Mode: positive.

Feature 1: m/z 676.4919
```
1) 81.0694  11 "C6H9+"
2) 83.0851  6 "C6H11+"
3) 95.0851  14 "C7H11+"
4) 97.1005  6 "C7H13+"
5) 109.1007  6 "C8H13+"
6) 121.1008  6 "C9H13+"
7) 535.4713  100 "C34H63O4+"
```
PE 31:1, C36H70NO8P, [M+H]+; phosphatidylethanolamine by its class-specific fragments. It comes off at 4.9 min.

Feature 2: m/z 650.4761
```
1) 81.0694  8 "C6H9+"
2) 83.0851  5 "C6H11+"
3) 95.0849  16 "C7H11+"
4) 97.1009  5 "C7H13+"
5) 109.1009  11 "C8H13+"
6) 123.1166  5 "C9H15+"
7) 509.4555  100 "C32H61O4+"
```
PE 29:0, C34H68NO8P, [M+H]+; phosphatidylethanolamine by its class-specific fragments. It comes off at 4.9 min.

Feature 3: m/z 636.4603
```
1) 81.0698  9 "C6H9+"
2) 95.0853  14 "C7H11+"
3) 109.1011  11 "C8H13+"
4) 123.1171  5 "C9H15+"
5) 350.9083  4
6) 495.4426  100
```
phosphatidylethanolamine; PE 28:0; C33H66NO8P; [M+H]+. It comes off at 4.9 min.

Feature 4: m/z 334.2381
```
1) 91.0541  100 "C7H7+"
2) 144.9996  5
3) 174.2115  5
4) 199.1335  11 "C11H19O3+"
5) 220.7748  5
6) 238.7600  5
7) 242.1757  22 "C13H24NO3+ loss of C7H8"
8) 334.2382  23 "precursor"
```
Ion formula C20H32NO3+; adduct and structure open. It comes off at 4.9 min.
Ranked candidates for C20H32NO3 [M]+: C[N+](C)(CCCCC(=O)CCCCCC(=O)O)Cc1ccccc1 (in silico) (0.11); not listed (0.89)

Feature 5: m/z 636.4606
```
1) 81.0698  9 "C6H9+"
2) 85.1011  6 "C6H13+"
3) 95.0853  20 "C7H11+"
4) 97.1007  4 "C7H13+"
5) 109.1012  11 "C8H13+"
6) 242.1518  4 "C9H25NO4P+"
7) 271.2266  6 "C16H31O3+"
8) 396.6691  5
9) 495.4429  100
```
PE 28:0, C33H66NO8P, [M+H]+; phosphatidylethanolamine by its class-specific fragments. It comes off at 5.0 min.

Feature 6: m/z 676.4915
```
1) 81.0694  11 "C6H9+"
2) 83.0852  6 "C6H11+"
3) 95.0850  15 "C7H11+"
4) 109.1007  7 "C8H13+"
5) 121.1009  5 "C9H13+"
6) 135.1165  6 "C10H15+"
7) 535.4707  100 "C34H63O4+"
```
Level 3: PE 31:1 | C36H70NO8P | [M+H]+. It comes off at 5.0 min.

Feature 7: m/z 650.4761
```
1) 81.0695  11 "C6H9+"
2) 95.0851  20 "C7H11+"
3) 109.1009  6 "C8H13+"
4) 123.1164  6 "C9H15+"
5) 509.4554  100 "C32H61O4+"
```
[M+H]+ of PE 29:0, C34H68NO8P (rule-based lipid annotation). It comes off at 5.0 min.

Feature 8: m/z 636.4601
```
1) 81.0694  11 "C6H9+"
2) 89.0597  8
3) 95.0851  12 "C7H11+"
4) 97.1007  5 "C7H13+"
5) 109.1008  9 "C8H13+"
6) 133.0856  4
7) 495.4404  100 "C31H59O4+"
```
Lipid: PE 28:0 (C33H66NO8P, [M+H]+). Sum composition; the individual chains are not resolved. It comes off at 5.0 min.

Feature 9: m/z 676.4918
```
1) 81.0695  12 "C6H9+"
2) 83.0850  5 "C6H11+"
3) 95.0852  12 "C7H11+"
4) 97.1009  5 "C7H13+"
5) 109.1008  6 "C8H13+"
6) 121.1007  6 "C9H13+"
7) 123.1162  4 "C9H15+"
8) 535.4716  100 "C34H63O4+"
```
phosphatidylethanolamine; PE 31:1; C36H70NO8P; [M+H]+. It comes off at 5.1 min.

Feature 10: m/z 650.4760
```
1) 81.0696  11 "C6H9+"
2) 85.1009  4 "C6H13+"
3) 95.0851  17 "C7H11+"
4) 109.1008  11 "C8H13+"
5) 123.1164  6 "C9H15+"
6) 509.4554  100 "C32H61O4+"
7) 509.5415  5
```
Fragments are those of a phosphatidylethanolamine. Mass fits PE 29:0, C34H68NO8P, as [M+H]+. Sum composition; the individual chains are not resolved. It comes off at 5.1 min.

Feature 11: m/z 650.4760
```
1) 81.0695  11 "C6H9+"
2) 83.0849  4 "C6H11+"
3) 95.0852  15 "C7H11+"
4) 109.1007  10 "C8H13+"
5) 509.4554  100 "C32H61O4+"
```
phosphatidylethanolamine; PE 29:0; C34H68NO8P; [M+H]+. It comes off at 5.1 min.

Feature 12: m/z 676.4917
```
1) 81.0695  10 "C6H9+"
2) 83.0853  10 "C6H11+"
3) 95.0854  14 "C7H11+"
4) 96.0892  6
5) 97.1014  5 "C7H13+"
6) 213.2704  5
7) 535.4750  12
8) 536.4772  100
```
Ion formula C36H71NO8P+; adduct and structure open. Class: Glycerophospholipids. It comes off at 5.1 min.

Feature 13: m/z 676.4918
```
1) 81.0695  10 "C6H9+"
2) 83.0851  8 "C6H11+"
3) 95.0851  13 "C7H11+"
4) 97.1009  4 "C7H13+"
5) 109.1009  8 "C8H13+"
6) 123.1163  5 "C9H15+"
7) 135.1165  5 "C10H15+"
8) 280.2636  4 "C18H34NO+"
9) 535.4716  100 "C34H63O4+"
```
phosphatidylethanolamine; PE 31:1; C36H70NO8P; [M+H]+. It comes off at 5.2 min.

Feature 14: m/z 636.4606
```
1) 81.0698  11 "C6H9+"
2) 83.0854  5 "C6H11+"
3) 85.1010  4 "C6H13+"
4) 95.0855  14 "C7H11+"
5) 109.1010  10 "C8H13+"
6) 123.1169  5 "C9H15+"
7) 495.4426  100
8) 538.9567  4
```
Fragments are those of a phosphatidylethanolamine. Mass fits PE 28:0, C33H66NO8P, as [M+H]+. It comes off at 5.2 min.

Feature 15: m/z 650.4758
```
1) 81.0694  11 "C6H9+"
2) 85.1008  4 "C6H13+"
3) 95.0850  15 "C7H11+"
4) 109.1007  12 "C8H13+"
5) 123.1173  6 "C9H15+"
6) 509.4554  100 "C32H61O4+"
```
PE 29:0, C34H68NO8P, [M+H]+; phosphatidylethanolamine by its class-specific fragments. Only the total of carbons and double bonds is known. It comes off at 5.3 min.

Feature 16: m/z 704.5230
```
1) 81.0709  11
2) 83.0867  5
3) 95.0868  13
4) 109.1027  6
5) 135.1188  5
6) 563.5140  100 "C33H72O4P+"
```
Ion formula C38H75NO8P+; adduct and structure open. Class: Glycerophospholipids. It comes off at 5.3 min.

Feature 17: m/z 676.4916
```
1) 81.0698  11 "C6H9+"
2) 83.0855  7 "C6H11+"
3) 95.0854  12 "C7H11+"
4) 97.1011  5 "C7H13+"
5) 109.1009  8 "C8H13+"
6) 121.1010  6 "C9H13+"
7) 535.4707  100 "C34H63O4+"
```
Level 3: PE 31:1 | C36H70NO8P | [M+H]+. It comes off at 5.3 min.

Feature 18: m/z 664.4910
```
1) 95.0855  14 "C7H11+"
2) 103.8899  5
3) 109.1018  6 "C8H13+"
4) 123.1169  7 "C9H15+"
5) 268.7675  4
6) 343.6747  5
7) 412.8563  5
8) 442.7341  5
9) 523.4721  11 "C33H63O4+"
10) 524.4778  100
```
Ion formula C35H71NO8P+; adduct and structure open. Class: Glycerophospholipids. It comes off at 5.4 min.

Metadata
Source: Escherichia coli
MS platform: Orbitrap ID-X
Sample: method: Orbitrap ID-X LC-MS/MS; extract: methanol pellet extraction; medium: M20
Title: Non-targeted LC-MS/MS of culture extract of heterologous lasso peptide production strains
Tags: Lasso Peptides, Heterologous Production, Natural Products
